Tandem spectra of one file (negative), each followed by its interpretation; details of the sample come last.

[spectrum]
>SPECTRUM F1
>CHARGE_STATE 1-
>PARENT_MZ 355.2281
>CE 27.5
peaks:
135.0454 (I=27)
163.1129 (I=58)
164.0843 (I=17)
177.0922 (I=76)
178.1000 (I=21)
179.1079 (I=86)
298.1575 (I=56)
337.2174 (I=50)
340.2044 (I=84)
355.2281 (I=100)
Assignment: Ion C23H31O3-, likely [M-H]- of C23H32O3; structure open. Estimated probability 0.99.

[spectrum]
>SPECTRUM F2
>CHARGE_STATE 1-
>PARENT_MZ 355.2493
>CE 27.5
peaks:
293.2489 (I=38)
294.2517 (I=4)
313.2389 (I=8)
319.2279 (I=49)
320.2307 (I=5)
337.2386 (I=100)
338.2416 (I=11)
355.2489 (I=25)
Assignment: The ion is C20H35O5-. Estimated probability 1.00.

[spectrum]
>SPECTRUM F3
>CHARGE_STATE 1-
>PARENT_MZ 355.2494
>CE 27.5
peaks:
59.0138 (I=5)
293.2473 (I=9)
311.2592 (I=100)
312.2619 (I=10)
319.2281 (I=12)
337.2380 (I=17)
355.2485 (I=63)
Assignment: The ion is C20H35O5-. Estimated probability 1.00.

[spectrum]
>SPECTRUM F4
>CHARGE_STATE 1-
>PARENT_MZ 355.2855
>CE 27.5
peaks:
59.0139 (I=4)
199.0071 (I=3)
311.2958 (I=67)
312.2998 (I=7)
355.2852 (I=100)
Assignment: Ion C21H39O4-, likely [M-H]- of C21H40O4; structure open. Estimated probability 0.98.

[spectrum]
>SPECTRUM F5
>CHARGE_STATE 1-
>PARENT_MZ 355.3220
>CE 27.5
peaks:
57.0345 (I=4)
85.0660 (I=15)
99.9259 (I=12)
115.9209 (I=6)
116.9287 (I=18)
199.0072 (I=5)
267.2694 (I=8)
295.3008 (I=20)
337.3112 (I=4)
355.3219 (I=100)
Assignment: The ion is C22H43O3-. Estimated probability 0.91.

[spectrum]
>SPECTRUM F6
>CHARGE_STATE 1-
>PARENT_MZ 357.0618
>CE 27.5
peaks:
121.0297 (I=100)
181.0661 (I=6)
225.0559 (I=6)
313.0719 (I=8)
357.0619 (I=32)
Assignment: Ion C18H13O8-, likely [M-H]- of C18H14O8; structure open. Estimated probability 0.98.
Candidates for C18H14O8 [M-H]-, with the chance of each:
  4-[2-(4-carboxybenzoyl)oxyethoxycarbonyl]benzoic acid, O=C(O)c1ccc(C(=O)OCCOC(=O)c2ccc(C(=O)O)cc2)cc1 30%
  3-[2-(3-carboxybenzoyl)oxyethoxycarbonyl]benzoic acid, O=C(O)c1cccc(C(=O)OCCOC(=O)c2cccc(C(=O)O)c2)c1 5%
  other 65%

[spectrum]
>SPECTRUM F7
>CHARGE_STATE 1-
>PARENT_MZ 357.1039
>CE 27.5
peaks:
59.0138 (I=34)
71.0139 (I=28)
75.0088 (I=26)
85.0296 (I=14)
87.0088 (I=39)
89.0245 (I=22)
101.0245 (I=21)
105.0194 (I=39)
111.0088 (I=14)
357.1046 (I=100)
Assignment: Ion C12H21O12-, likely [M-H]- of C12H22O12; structure open. Estimated probability 0.89.

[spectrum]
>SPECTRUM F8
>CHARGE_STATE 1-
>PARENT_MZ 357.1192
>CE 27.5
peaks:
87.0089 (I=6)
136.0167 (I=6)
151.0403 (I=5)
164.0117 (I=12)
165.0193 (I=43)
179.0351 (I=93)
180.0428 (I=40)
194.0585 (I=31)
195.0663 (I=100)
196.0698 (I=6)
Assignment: Ion C16H21O9-, likely [M-H]- of C16H22O9; structure open. Estimated probability 0.99.

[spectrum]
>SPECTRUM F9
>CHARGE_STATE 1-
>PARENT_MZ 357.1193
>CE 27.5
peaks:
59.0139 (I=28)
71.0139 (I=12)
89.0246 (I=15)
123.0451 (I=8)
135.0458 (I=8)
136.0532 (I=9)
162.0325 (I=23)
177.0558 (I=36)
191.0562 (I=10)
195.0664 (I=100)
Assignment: Ion C16H21O9-, likely [M-H]- of C16H22O9; structure open. Estimated probability 0.96.
Candidates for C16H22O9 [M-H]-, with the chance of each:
  COc1cc(C(=O)C(C)OC2OC(CO)C(O)C(O)C2O)ccc1O (in silico) 13%
  other 87%

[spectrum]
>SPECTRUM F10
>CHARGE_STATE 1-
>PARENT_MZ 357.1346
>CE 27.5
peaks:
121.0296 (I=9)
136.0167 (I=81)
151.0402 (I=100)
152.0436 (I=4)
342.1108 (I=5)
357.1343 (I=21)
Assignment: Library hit: pinoresinol; C20H22O6; [M-H]-; COc1cc(C2OCC3C(c4ccc(O)c(OC)c4)OCC23)ccc1O.

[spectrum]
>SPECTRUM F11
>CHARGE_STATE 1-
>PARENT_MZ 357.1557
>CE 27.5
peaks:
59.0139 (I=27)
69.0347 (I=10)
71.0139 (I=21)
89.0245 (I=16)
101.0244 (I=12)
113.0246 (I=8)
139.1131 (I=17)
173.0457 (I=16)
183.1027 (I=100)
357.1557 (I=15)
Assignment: Ion C17H25O8-, likely [M-H]- of C17H26O8; structure open. Estimated probability 0.99.

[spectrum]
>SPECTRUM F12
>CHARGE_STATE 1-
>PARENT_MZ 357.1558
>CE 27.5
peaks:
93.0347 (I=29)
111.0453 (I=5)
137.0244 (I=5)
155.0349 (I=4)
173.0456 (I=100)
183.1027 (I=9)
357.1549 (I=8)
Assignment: The ion is C17H25O8-. Estimated probability 0.96.

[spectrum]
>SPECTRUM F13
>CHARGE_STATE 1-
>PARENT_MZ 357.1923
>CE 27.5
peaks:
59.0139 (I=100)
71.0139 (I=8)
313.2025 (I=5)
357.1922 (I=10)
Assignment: Ion C18H29O7-, likely [M-H]- of C18H30O7; structure open. Estimated probability 0.96.

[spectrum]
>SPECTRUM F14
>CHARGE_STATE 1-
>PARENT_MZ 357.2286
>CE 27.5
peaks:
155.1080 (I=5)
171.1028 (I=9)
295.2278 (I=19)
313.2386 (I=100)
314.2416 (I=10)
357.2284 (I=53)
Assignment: Formula C19H34O6 ([M-H]-), rings plus double bonds: 3. No structure assigned.

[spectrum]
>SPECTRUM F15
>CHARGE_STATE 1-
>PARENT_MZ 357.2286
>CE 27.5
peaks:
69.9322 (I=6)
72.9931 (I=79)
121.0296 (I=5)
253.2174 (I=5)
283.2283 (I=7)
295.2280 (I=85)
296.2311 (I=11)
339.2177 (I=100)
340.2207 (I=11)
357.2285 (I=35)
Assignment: Ion C19H33O6-, likely [M-H]- of C19H34O6; structure open. Estimated probability 0.99.

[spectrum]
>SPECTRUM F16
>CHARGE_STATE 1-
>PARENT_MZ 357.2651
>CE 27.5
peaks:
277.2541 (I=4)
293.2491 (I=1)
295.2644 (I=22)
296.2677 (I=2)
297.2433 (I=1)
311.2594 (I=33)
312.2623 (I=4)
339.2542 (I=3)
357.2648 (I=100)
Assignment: The ion is C20H37O5-. Estimated probability 1.00.

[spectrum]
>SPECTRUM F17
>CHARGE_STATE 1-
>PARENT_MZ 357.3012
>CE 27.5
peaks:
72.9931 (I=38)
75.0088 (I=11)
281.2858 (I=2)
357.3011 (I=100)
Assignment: Ion C21H41O4-, likely [M-H]- of C21H42O4; structure open. Estimated probability 1.00.
Candidates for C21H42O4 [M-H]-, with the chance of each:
  CCCCCCCCCCCCCCCCCCC(O)C(O)C(=O)O (in silico) 9%
  CC(C)CCCC(C)CCCC(C)CCCC(C)C(O)C(O)C(=O)O (in silico) 6%
  other 85%

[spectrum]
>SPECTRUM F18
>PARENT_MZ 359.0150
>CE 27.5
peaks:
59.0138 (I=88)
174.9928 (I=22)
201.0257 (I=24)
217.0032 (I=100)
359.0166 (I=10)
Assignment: Unknown.

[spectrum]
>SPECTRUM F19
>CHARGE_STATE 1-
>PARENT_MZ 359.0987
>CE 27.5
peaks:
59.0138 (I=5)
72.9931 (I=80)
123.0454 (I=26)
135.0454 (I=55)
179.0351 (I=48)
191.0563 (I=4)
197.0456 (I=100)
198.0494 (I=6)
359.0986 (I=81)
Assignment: Ion C15H19O10-, likely [M-H]- of C15H20O10; structure open. Estimated probability 0.99.

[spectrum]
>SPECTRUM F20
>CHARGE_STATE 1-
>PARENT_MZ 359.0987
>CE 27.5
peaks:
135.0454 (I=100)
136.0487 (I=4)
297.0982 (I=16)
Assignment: Ion C15H19O10-, likely [M-H]- of C15H20O10; structure open. Estimated probability 0.99.

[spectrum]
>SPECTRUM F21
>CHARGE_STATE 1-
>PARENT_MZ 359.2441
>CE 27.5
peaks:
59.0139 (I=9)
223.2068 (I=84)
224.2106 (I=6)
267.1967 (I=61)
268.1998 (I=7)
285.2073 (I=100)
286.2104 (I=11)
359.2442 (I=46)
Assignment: The ion is C19H35O6-. Estimated probability 1.00.

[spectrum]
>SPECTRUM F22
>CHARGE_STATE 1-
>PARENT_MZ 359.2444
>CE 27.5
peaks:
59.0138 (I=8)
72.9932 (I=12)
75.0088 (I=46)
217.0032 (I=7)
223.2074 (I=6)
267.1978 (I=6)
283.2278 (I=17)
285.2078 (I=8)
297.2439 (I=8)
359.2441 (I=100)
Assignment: Best ion formula, uncertain: C19H35O6-. Estimated probability 0.86.

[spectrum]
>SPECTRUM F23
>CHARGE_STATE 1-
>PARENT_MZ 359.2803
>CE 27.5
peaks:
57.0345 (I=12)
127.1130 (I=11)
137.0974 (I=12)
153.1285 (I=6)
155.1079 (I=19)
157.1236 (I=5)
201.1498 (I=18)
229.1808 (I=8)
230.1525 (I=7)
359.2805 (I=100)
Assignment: The ion is C20H39O5-. Estimated probability 1.00.

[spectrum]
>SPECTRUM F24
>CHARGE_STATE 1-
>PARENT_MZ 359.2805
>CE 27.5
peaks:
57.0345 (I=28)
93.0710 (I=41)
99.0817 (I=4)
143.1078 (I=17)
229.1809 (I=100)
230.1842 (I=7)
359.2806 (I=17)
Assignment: Ion C20H39O5-, likely [M-H]- of C20H40O5; structure open. Estimated probability 0.92.

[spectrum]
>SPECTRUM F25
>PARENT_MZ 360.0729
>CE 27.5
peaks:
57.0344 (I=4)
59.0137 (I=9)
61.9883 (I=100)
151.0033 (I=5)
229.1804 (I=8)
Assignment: No confident match or formula.

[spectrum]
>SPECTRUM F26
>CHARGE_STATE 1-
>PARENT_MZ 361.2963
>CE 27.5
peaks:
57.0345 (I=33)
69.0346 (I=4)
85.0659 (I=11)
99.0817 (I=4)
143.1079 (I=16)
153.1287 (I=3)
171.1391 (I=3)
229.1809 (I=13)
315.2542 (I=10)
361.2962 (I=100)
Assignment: Ion C20H41O5-, likely [M-H]- of C20H42O5; structure open. Estimated probability 0.99.

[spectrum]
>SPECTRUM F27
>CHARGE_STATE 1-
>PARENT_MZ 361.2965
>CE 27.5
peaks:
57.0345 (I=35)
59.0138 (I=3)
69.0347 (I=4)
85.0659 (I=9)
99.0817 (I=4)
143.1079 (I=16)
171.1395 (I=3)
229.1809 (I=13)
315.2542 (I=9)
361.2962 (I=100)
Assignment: Ion C20H41O5-, likely [M-H]- of C20H42O5; structure open. Estimated probability 0.99.

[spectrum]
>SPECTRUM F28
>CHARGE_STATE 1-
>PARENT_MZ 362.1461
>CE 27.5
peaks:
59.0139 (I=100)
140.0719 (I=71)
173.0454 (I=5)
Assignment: The ion is C15H24NO9-. Estimated probability 0.95.

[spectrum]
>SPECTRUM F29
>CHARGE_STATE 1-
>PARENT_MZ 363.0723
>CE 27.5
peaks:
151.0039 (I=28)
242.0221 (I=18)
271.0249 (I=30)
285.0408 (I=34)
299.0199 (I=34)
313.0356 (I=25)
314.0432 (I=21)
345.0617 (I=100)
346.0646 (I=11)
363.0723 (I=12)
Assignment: Ion C17H15O9-, likely [M-H]- of C17H16O9; structure open. Estimated probability 0.89.

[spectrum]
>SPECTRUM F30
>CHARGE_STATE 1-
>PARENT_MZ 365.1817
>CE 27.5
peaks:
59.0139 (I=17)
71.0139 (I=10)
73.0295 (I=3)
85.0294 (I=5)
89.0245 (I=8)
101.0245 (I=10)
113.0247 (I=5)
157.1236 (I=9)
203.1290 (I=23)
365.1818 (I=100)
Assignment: The ion is C16H29O9-. Estimated probability 1.00.

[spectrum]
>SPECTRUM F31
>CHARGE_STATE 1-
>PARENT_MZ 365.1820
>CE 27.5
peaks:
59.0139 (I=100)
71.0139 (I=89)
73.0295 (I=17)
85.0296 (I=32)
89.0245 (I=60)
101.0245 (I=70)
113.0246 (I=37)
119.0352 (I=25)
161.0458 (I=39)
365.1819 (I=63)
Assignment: The ion is C16H29O9-. Estimated probability 1.00.

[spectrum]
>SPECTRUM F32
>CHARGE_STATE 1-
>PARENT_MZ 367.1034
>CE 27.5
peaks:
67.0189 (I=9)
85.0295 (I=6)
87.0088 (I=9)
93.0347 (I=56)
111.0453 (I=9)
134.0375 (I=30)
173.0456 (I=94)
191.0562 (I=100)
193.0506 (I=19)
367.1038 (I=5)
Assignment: C17H20O9, seen as [M-H]-. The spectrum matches 3-O-Feruloylquinic acid, COc1cc(C=CC(=O)OC2CC(O)(C(=O)O)CC(O)C2O)ccc1O (MSI level 2).

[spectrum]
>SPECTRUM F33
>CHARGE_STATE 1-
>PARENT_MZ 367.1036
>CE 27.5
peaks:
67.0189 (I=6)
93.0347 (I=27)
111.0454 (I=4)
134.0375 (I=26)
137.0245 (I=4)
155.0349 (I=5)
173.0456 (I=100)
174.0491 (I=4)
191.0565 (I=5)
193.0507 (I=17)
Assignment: [M-H]-, C17H20O9, C1(O)CC(O)(C(=O)O)CC(O)C1OC(=O)C=Cc1ccc(O)c(OC)c1, 4-Feruloylquinic acid [level 2].

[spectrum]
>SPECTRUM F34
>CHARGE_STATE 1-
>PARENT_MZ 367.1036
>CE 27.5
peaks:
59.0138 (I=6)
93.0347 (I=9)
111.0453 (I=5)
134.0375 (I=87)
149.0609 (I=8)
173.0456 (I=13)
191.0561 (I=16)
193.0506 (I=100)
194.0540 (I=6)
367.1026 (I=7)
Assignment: Level 2: 3-O-Feruloylquinic acid | C17H20O9 | [M-H]- | c1cc(C=CC(=O)OC2CC(O)(C(=O)O)CC(O)C2O)cc(OC)c1O. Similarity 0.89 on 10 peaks.

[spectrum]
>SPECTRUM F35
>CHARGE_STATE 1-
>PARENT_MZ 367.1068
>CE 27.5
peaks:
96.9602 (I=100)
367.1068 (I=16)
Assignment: Ion C14H23O9S-, likely [M-H]- of C14H24O9S; structure open. Estimated probability 0.82.

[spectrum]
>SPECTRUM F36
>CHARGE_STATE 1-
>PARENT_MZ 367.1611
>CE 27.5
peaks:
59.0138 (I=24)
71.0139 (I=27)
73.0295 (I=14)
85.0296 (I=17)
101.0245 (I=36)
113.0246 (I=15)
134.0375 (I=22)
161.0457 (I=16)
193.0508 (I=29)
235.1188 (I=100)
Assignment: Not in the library, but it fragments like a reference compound (CCCOC1OC(CO)C(O)C(O)C1OC1OCC(O)C(O)C1O) offset by +14.0157 = +CH2. Ion C15H27O10-, neutral C15H28O10. Likely change: one more CH2 (methylated form or homolog). The formula is firmer than the structure.

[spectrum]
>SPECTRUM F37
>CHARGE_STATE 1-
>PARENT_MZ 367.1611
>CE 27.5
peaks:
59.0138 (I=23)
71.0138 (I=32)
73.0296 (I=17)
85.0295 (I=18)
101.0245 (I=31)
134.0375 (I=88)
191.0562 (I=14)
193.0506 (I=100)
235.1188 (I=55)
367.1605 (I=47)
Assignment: The ion is C15H27O10-. Estimated probability 1.00.

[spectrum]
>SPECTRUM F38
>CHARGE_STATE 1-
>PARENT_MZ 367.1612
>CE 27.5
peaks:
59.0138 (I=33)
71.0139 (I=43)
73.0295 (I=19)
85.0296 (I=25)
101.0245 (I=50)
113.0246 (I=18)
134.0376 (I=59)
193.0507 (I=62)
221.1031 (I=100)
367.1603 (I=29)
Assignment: Ion C15H27O10-, likely [M-H]- of C15H28O10; structure open. Estimated probability 0.94.

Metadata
Species named by the depositors: Ilex latifolia
Instrument: Q Exactive
Data set: Reference metabolome of Ilex latifolia, several tissues, redundant spectra removed
